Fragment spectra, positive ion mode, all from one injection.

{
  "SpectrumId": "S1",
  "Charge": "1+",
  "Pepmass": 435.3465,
  "data": {"57.070": [354, "C4H9+"], "69.070": [227, "C5H9+"], "71.086": [335, "C5H11+"], "81.070": [277, "C6H9+"], "85.101": [232, "C6H13+"], "87.044": [539, "C4H7O2+"], "89.060": 387, "95.086": [420, "C7H11+"], "109.101": [247, "C8H13+"], "145.101": [217, "C11H13+"], "147.117": [213, "C11H15+"], "159.117": [223, "C12H15+"], "284.267": 486, "353.320": [656, "C26H41+ (CH6O4 lost)"], "371.331": [548, "C26H43O+ (CH2O2 + H2O lost)"], "381.315": [473, "C27H41O+ (3 H2O lost)"], "399.326": [1000, "C27H43O2+ (2 H2O lost)"], "417.335": [291, "C27H45O3+ (H2O lost)"]}
}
Ion C27H47O4+, likely [M+H]+ of C27H46O4; structure open. (p = 0.97). RT 8.4 min.

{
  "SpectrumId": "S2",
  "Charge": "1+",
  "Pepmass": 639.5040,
  "data": {"57.070": [302, "C4H9+"], "59.049": [108, "C3H7O+"], "71.086": [309, "C5H11+"], "73.065": [87, "C4H9O+"], "83.086": [94, "C6H11+"], "85.101": [223, "C6H13+"], "87.044": [106, "C4H7O2+"], "89.060": 1000, "95.086": [69, "C7H11+"], "97.101": [104, "C7H13+"], "117.091": [86, "C6H13O2+"], "130.086": 97, "133.086": 511, "177.112": 187, "283.263": [324, "C18H35O2+"], "311.294": [273, "C20H39O2+"], "312.297": 76, "559.417": 285}
}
Ion C34H71O10+, likely [M+H]+ of C34H70O10; structure open. Class: Organooxygen compounds. (p = 0.93). RT 8.7 min.
Ranked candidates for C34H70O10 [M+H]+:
  CCCCCCCCCCCCCCCCOCCOCCOCCOCCOCCOCCOCCOCCOCCO (53%)
  something else (47%)

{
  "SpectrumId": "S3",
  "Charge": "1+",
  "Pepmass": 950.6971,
  "data": {"71.086": [236, "C5H11+"], "73.065": [103, "C4H9O+"], "83.085": [43, "C6H11+"], "85.101": [192, "C6H13+"], "87.044": [198, "C4H7O2+"], "89.060": [1000, "C4H9O2+"], "97.101": [57, "C7H13+"], "117.091": [127, "C6H13O2+"], "130.086": 90, "131.070": [52, "C6H11O3+"], "133.086": [594, "C6H13O3+"], "161.117": 34, "175.097": 38, "177.112": [227, "C8H17O4+"], "221.138": [46, "C10H21O5+"], "299.294": [59, "C19H39O2+"], "343.321": [43, "C21H43O3+"], "950.687": [84, "precursor"]}
}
Ion C47H100NO17+, likely [M+NH4]+ of C47H96O17; structure open. Class: Organooxygen compounds. (p = 0.95). RT 8.2 min.
Ranked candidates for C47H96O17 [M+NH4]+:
  CCCCCCCCCCCCCCCOCCOCCOCCOCCOCCOCCOCCOCCOCCOCCOCCOCCOCCOCCOCCOCCO (29%)
  something else (71%)

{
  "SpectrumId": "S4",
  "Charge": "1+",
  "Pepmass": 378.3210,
  "data": {"57.070": [542, "C4H9+"], "59.049": [199, "C3H7O+"], "71.086": [553, "C5H11+"], "73.028": [134, "C3H5O2+"], "85.101": [332, "C6H13+"], "87.044": [397, "C4H7O2+"], "89.060": 1000, "95.085": [158, "C7H11+"], "103.039": [612, "C4H7O3+"], "103.075": [788, "C5H11O2+"], "107.070": [425, "C4H11O3+"], "109.101": [130, "C8H13+"], "119.070": [327, "C5H11O3+"], "133.086": 240, "147.065": [240, "C6H11O4+"], "151.096": [642, "C6H15O4+"], "165.076": [260, "C6H13O5+"], "337.167": 179}
}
Best ion formula, uncertain: C20H44NO5+. (p = 0.78). RT 8.1 min.

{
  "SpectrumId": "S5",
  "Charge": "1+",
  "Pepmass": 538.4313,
  "data": {"57.070": [428, "C4H9+"], "59.049": [251, "C3H7O+"], "69.070": [113, "C5H9+"], "71.086": [458, "C5H11+"], "83.086": [140, "C6H11+"], "85.101": [357, "C6H13+"], "87.044": [1000, "C4H7O2+"], "89.060": 870, "95.085": [142, "C7H11+"], "97.101": [152, "C7H13+"], "103.039": [539, "C4H7O3+"], "103.075": [144, "C5H11O2+"], "131.070": [115, "C6H11O3+"], "133.086": 415, "147.101": [108, "C7H15O3+"], "177.112": 154, "311.294": 305, "417.250": 142}
}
Ion C28H60NO8+, likely [M+NH4]+ of C28H56O8; structure open. (p = 0.97). RT 8.7 min.

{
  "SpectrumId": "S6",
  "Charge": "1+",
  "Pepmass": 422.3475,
  "data": {"57.070": [508, "C4H9+"], "59.049": [443, "C3H7O+"], "71.086": [566, "C5H11+"], "77.060": [172, "C3H9O2+"], "85.101": [365, "C6H13+"], "87.044": [609, "C4H7O2+"], "89.060": 1000, "103.039": [803, "C4H7O3+"], "103.075": [345, "C5H11O2+"], "107.070": [127, "C4H11O3+"], "133.086": 303, "147.101": [391, "C7H15O3+"], "151.096": [120, "C6H15O4+"], "163.096": [729, "C7H15O4+"], "191.091": [191, "C8H15O5+"], "195.123": [307, "C8H19O5+"], "209.102": [336, "C8H17O6+"], "405.367": 133}
}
The ion is C22H48NO6+. (p = 0.93). RT 8.0 min.

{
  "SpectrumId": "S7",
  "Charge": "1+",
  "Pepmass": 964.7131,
  "data": {"71.086": [217, "C5H11+"], "73.065": [102, "C4H9O+"], "83.085": [52, "C6H11+"], "85.101": [183, "C6H13+"], "87.044": [196, "C4H7O2+"], "89.060": [1000, "C4H9O2+"], "97.101": [67, "C7H13+"], "111.117": [41, "C8H15+"], "117.091": [142, "C6H13O2+"], "130.086": 93, "131.070": [51, "C6H11O3+"], "133.086": [571, "C6H13O3+"], "177.112": [215, "C8H17O4+"], "221.138": [45, "C10H21O5+"], "313.310": [58, "C20H41O2+"], "357.336": [41, "C22H45O3+"], "867.599": 68, "964.721": [106, "precursor"]}
}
Ion C48H102NO17+, likely [M+NH4]+ of C48H98O17; structure open. (p = 0.97). RT 8.5 min.
Ranked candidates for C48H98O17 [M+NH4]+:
  CCCCCCCCCCCCCCCCOCCOCCOCCOCCOCCOCCOCCOCCOCCOCCOCCOCCOCCOCCOCCOCCO (30%)
  something else (70%)

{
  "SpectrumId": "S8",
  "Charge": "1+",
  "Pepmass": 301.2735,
  "data": {"57.070": [420, "C4H9+"], "69.070": [456, "C5H9+"], "71.086": [293, "C5H11+"], "81.070": [560, "C6H9+"], "83.085": [572, "C6H11+"], "95.085": [489, "C7H11+"], "97.101": [501, "C7H13+"], "107.085": [282, "C8H11+"], "109.101": [356, "C8H13+"], "121.101": [540, "C9H13+"], "123.117": [281, "C9H15+"], "135.117": [634, "C10H15+"], "149.132": [428, "C11H17+"], "163.148": [297, "C12H19+"], "219.211": [1000, "C16H27+ (C2H10O3 lost)"], "237.221": [782, "C16H29O+ (C2H8O2 lost)"], "281.187": 366, "283.265": 421}
}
Ion C18H37O3+, likely [M+H]+ of C18H36O3; structure open. Class: Fatty Acyls. (p = 0.99). RT 8.0 min.
Ranked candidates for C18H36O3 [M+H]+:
  ethyl 10-hydroxyhexadecanoate, CCCCCCC(O)CCCCCCCCC(=O)OCC (9%)
  ethyl 9-hydroxyhexadecanoate, CCCCCCCC(O)CCCCCCCC(=O)OCC (5%)
  something else (86%)

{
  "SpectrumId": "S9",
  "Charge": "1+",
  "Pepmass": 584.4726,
  "data": {"57.070": [232, "C4H9+"], "71.086": [259, "C5H11+"], "73.065": [73, "C4H9O+"], "83.085": [37, "C6H11+"], "85.101": [175, "C6H13+"], "87.044": [48, "C4H7O2+"], "89.060": [1000, "C4H9O2+"], "97.101": [48, "C7H13+"], "117.091": [57, "C6H13O2+"], "133.086": [526, "C6H13O3+"], "177.112": [193, "C8H17O4+"], "221.138": [41, "C10H21O5+"], "285.278": [74, "C18H37O2+"], "329.305": 43, "371.227": 68, "567.446": [117, "C30H63O9+ (NH3 lost)"], "584.473": [37, "precursor"]}
}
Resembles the [M+NH4]+ spectrum of Polidocanol (CCCCCCCCCCCCOCCOCCOCCOCCOCCOCCOCCOCCOCCO, m/z 600.4681); the precursor differs by -O. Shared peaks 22, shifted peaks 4. Ion C30H66NO9+, neutral C30H62O9. Most simply one oxygen fewer (a deoxy form), position undetermined. The scaffold is a hypothesis. RT 8.0 min.

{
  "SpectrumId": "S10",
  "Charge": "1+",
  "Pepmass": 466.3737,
  "data": {"57.070": [322, "C4H9+"], "59.049": [213, "C3H7O+"], "71.086": [361, "C5H11+"], "85.101": [244, "C6H13+"], "87.044": [1000, "C4H7O2+"], "89.060": 487, "97.101": [79, "C7H13+"], "103.039": [754, "C4H7O3+"], "103.075": [545, "C5H11O2+"], "121.086": [137, "C5H13O3+"], "131.070": [118, "C6H11O3+"], "133.086": 260, "147.065": [88, "C6H11O4+"], "147.102": [71, "C7H15O3+"], "207.122": [148, "C9H19O5+"], "235.117": [77, "C10H19O6+"], "253.128": [149, "C10H21O7+"], "449.344": 119}
}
Best ion formula, uncertain: C24H52NO7+. (p = 0.64). RT 8.0 min.
Ranked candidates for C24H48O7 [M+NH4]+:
  CCCCCCCCCCCCCCOCCOCCOCCOCCOCC(=O)O (26%)
  CCCCCCCCCCCCOCCOCCOCCOCCOCCOC(C)=O (5%)
  something else (69%)

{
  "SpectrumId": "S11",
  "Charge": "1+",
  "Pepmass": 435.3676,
  "data": {"57.070": [265, "C4H9+"], "69.070": 31, "71.086": [293, "C5H11+"], "73.065": [44, "C4H9O+"], "83.085": 36, "85.101": [202, "C6H13+"], "87.044": 36, "89.060": 1000, "97.101": 40, "130.086": 58, "133.086": 447, "151.096": 37, "177.112": 85, "239.149": [123, "C10H23O6+"], "435.368": [42, "precursor"]}
}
The ion is C24H51O6+. Class: Organooxygen compounds. (p = 1.00). RT 8.1 min.

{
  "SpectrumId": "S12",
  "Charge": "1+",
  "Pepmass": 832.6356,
  "data": {"59.049": 36, "71.086": [255, "C5H11+"], "73.065": [92, "C4H9O+"], "83.086": [44, "C6H11+"], "85.101": [205, "C6H13+"], "87.044": [144, "C4H7O2+"], "89.060": [1000, "C4H9O2+"], "97.101": [65, "C7H13+"], "111.117": 35, "117.091": [108, "C6H13O2+"], "130.086": 95, "131.070": 37, "133.086": [574, "C6H13O3+"], "177.112": [218, "C8H17O4+"], "221.138": [41, "C10H21O5+"], "313.310": [48, "C20H41O2+"], "735.522": 71, "832.644": [58, "precursor"]}
}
Ion C42H90NO14+, likely [M+NH4]+ of C42H86O14; structure open. Class: Organooxygen compounds. (p = 0.94). RT 8.6 min.
Ranked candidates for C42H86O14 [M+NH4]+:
  CCCCCCCCCCCCCCCCOCCOCCOCCOCCOCCOCCOCCOCCOCCOCCOCCOCCOCCO (30%)
  something else (70%)

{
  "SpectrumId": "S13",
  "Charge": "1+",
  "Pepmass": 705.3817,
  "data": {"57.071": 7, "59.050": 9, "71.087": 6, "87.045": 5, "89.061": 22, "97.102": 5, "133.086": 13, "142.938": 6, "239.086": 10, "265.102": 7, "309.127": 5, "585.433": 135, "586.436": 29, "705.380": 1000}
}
Unassigned. RT 8.4 min.

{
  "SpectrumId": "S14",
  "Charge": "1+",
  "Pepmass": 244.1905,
  "data": {"55.055": [184, "C4H7+"], "57.070": [119, "C4H9+"], "67.054": [154, "C5H7+"], "69.070": [278, "C5H9+"], "81.070": [560, "C6H9+"], "83.085": [646, "C6H11+"], "93.070": [141, "C7H9+"], "95.085": [314, "C7H11+"], "97.065": [127, "C6H9O+"], "97.101": [653, "C7H13+"], "107.086": [281, "C8H11+"], "111.080": [164, "C7H11O+"], "121.101": [323, "C9H13+"], "163.148": [1000, "C12H19+ (CH7NO3 lost)"], "181.159": [877, "C12H21O+ (CH5NO2 lost)"], "198.185": [160, "C12H24NO+ (CH2O2 lost)"], "226.180": [517, "C13H24NO2+ (H2O lost)"], "244.190": [279, "precursor"]}
}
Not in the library, but it fragments like Brassylic acid (O=C(O)CCCCCCCCCCCC(=O)O) offset by -0.9840 = +HN -O. 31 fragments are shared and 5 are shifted. That gives C13H25NO3 ([M+H]+). Most simply O replaced by NH (such as acid to amide), position undetermined. The scaffold is a hypothesis. RT 8.4 min.

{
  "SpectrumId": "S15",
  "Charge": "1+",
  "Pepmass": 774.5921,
  "data": {"57.070": [228, "C4H9+"], "69.070": 34, "71.086": [258, "C5H11+"], "73.065": [95, "C4H9O+"], "83.085": [45, "C6H11+"], "85.101": [193, "C6H13+"], "87.044": [125, "C4H7O2+"], "89.060": [1000, "C4H9O2+"], "97.101": [55, "C7H13+"], "117.091": [101, "C6H13O2+"], "130.086": 81, "131.070": 34, "133.086": [550, "C6H13O3+"], "177.112": [204, "C8H17O4+"], "221.138": 38, "299.294": [48, "C19H39O2+"], "757.565": 31, "774.596": [45, "precursor"]}
}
Ion C39H84NO13+, likely [M+NH4]+ of C39H80O13; structure open. Class: Organooxygen compounds. (p = 0.96). RT 8.2 min.
Ranked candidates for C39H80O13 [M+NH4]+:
  CCCCCCCCCCCCCCCOCCOCCOCCOCCOCCOCCOCCOCCOCCOCCOCCOCCO (49%)
  something else (51%)

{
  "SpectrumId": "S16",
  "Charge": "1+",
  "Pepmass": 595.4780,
  "data": {"57.070": [288, "C4H9+"], "59.049": [49, "C3H7O+"], "69.070": [65, "C5H9+"], "71.086": [314, "C5H11+"], "73.065": [84, "C4H9O+"], "83.085": [69, "C6H11+"], "85.101": [210, "C6H13+"], "87.044": [78, "C4H7O2+"], "89.060": 1000, "95.086": 39, "97.101": [87, "C7H13+"], "99.117": 37, "111.117": [43, "C8H15+"], "117.091": [77, "C6H13O2+"], "130.086": 103, "133.086": 513, "177.112": 173, "515.392": [88, "C29H55O7+ (C3H12O2 lost)"]}
}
Ion C32H67O9+, likely [M+H]+ of C32H66O9; structure open. Class: Organooxygen compounds. (p = 0.97). RT 8.7 min.
Ranked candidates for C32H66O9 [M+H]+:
  CCCCCCCCCCCCCCCCOCCOCCOCCOCCOCCOCCOCCOCCO (49%)
  something else (51%)

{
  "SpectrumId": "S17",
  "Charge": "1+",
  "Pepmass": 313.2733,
  "data": {"55.054": [40, "C4H7+"], "57.034": [101, "C3H5O+"], "57.070": [346, "C4H9+"], "67.054": [60, "C5H7+"], "69.070": [78, "C5H9+"], "71.086": [303, "C5H11+"], "81.070": [120, "C6H9+"], "83.086": [123, "C6H11+"], "85.101": [203, "C6H13+"], "91.054": [279, "C7H7+"], "95.086": [182, "C7H11+"], "97.101": [83, "C7H13+"], "109.101": [101, "C8H13+"], "123.117": [56, "C9H15+"], "149.023": 103, "239.237": [31, "C16H31O+ (C3H6O2 lost)"], "257.248": [37, "C16H33O2+ (C3H4O lost)"], "313.273": [1000, "precursor"]}
}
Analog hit: MG 12:0 | [M+H-H2O]+ | delta +56.0626 | +C4H8. (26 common, 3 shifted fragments) That gives C19H37O3+. Suggests C4H8 more (longer chain). The link is tentative. RT 8.6 min.

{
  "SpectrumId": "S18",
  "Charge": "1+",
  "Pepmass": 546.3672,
  "data": {"57.070": [220, "C4H9+"], "59.049": [57, "C3H7O+"], "71.086": [259, "C5H11+"], "73.065": [48, "C4H9O+"], "83.085": [50, "C6H11+"], "85.101": [175, "C6H13+"], "87.044": [59, "C4H7O2+"], "89.060": [1000, "C4H9O2+"], "97.101": [59, "C7H13+"], "117.091": [42, "C6H13O2+"], "130.086": 66, "133.086": [595, "C6H13O3+"], "177.112": [161, "C8H17O4+"], "239.149": [254, "C10H23O6+"], "299.294": [44, "C19H39O2+"], "449.384": [851, "C25H53O6+ (H3NO3S lost)"], "450.387": 122, "466.409": 45}
}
Ion C25H56NO9S+, likely [M+NH4]+ of C25H52O9S; structure open. Class: Organic sulfuric acids and derivatives. (p = 0.91). RT 8.3 min.
Ranked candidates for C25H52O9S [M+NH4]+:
  CCCCCCCCCCCCCCCOCCOCCOCCOCCOCCOS(=O)(=O)O (47%)
  something else (53%)

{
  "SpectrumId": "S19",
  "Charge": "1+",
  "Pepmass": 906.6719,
  "data": {"71.086": [242, "C5H11+"], "73.065": [94, "C4H9O+"], "83.085": [45, "C6H11+"], "85.101": [178, "C6H13+"], "87.044": [163, "C4H7O2+"], "89.060": [1000, "C4H9O2+"], "97.101": [59, "C7H13+"], "117.091": [118, "C6H13O2+"], "130.086": 83, "131.070": [46, "C6H11O3+"], "133.086": [558, "C6H13O3+"], "161.117": 35, "175.096": 32, "177.112": [209, "C8H17O4+"], "221.138": [41, "C10H21O5+"], "299.294": [55, "C19H39O2+"], "343.320": 37, "906.684": 73}
}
Ion C45H96NO16+, likely [M+NH4]+ of C45H92O16; structure open. (p = 0.92). RT 8.2 min.
Ranked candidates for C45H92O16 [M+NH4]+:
  CCCCCCCCCCCCCCCOCCOCCOCCOCCOCCOCCOCCOCCOCCOCCOCCOCCOCCOCCOCCO (22%)
  something else (78%)

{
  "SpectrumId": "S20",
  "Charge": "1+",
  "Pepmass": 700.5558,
  "data": {"57.070": [246, "C4H9+"], "71.086": [280, "C5H11+"], "73.065": [86, "C4H9O+"], "83.086": [49, "C6H11+"], "85.101": [214, "C6H13+"], "87.044": [84, "C4H7O2+"], "89.060": [1000, "C4H9O2+"], "97.101": [73, "C7H13+"], "111.117": 38, "117.091": [83, "C6H13O2+"], "130.086": 75, "133.086": [551, "C6H13O3+"], "177.112": [217, "C8H17O4+"], "221.138": 38, "313.310": [53, "C20H41O2+"], "357.336": 35, "683.530": [58, "C36H75O11+ (NH3 lost)"], "700.561": [47, "precursor"]}
}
Ion C36H78NO11+, likely [M+NH4]+ of C36H74O11; structure open. Class: Organooxygen compounds. (p = 0.97). RT 8.6 min.
Ranked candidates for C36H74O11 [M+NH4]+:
  CCCCCCCCCCCCCCCCOCCOCCOCCOCCOCCOCCOCCOCCOCCOCCO (51%)
  something else (49%)

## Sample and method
Source given for the study: built environment
Acquired on: Q Exactive
Extract: 50% ethanol
Material: wood surface swab
Method: C18 positive ESI Q Exactive Plus
Surface location: Male Statue
Setting: teaching building
Dataset: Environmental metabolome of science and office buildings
